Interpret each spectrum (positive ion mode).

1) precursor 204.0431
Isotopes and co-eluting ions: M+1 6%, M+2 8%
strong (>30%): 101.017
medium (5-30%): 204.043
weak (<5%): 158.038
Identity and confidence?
Best ion formula, uncertain: C6H10N3O3S+. Confidence 0.64. Observed at 3.6 min. CE 35.
Fragment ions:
  204.043 C6H10N3O3S+ (precursor)
  101.017 C3H5N2S+

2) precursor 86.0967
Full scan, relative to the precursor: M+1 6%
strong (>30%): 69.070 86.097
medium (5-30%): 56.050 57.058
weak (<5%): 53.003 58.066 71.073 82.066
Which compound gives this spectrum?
Composition C5H12N+; not identified further. Possibly formed in the source. Confidence 1.00. Observed at 4.4 min. CE 35.
Fragment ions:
  86.097 C5H12N+ (precursor)
  69.070 C5H9+ (loss of NH3)
  58.066 C3H8N+ (loss of C2H4)
  56.050 C3H6N+ (loss of C2H6)

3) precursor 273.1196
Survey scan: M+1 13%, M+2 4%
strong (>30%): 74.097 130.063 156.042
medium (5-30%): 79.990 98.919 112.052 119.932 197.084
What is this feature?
Composition C10H22KN2O4+; not identified further. This ion alone may not settle the call. Confidence 0.93. Observed at 4.9 min. CE 70.
Fragment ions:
  156.042 C5H11KNO2+
  112.052 C4H11KN+
  79.990 C2H3KN+
  74.097 C4H12N+

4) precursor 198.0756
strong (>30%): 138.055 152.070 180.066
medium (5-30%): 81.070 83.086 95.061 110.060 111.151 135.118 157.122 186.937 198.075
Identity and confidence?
Composition C9H12NO4+; not identified further. Confidence 1.00. Observed at 2.1 min. CE 35.
Fragment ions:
  198.075 C9H12NO4+ (precursor)
  180.066 C9H10NO3+ (loss of H2O)
  152.070 C8H10NO2+ (loss of CH2O2)
  138.055 C7H8NO2+ (loss of C2H4O2)
  110.060 C6H8NO+ (loss of C3H4O3)
  83.086 C6H11+
  81.070 C6H9+

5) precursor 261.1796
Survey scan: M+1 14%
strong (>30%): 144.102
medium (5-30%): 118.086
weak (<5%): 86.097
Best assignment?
Composition C12H25N2O4+; not identified further. Confidence 0.99. Observed at 4.6 min. CE 35.
Fragment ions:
  144.102 C7H14NO2+
  118.086 C5H12NO2+

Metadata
Species: Mus musculus
Instrument: Thermo Q Exactive Orbitrap
Method: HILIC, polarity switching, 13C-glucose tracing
Material: placenta
Genotype: wild type
Sample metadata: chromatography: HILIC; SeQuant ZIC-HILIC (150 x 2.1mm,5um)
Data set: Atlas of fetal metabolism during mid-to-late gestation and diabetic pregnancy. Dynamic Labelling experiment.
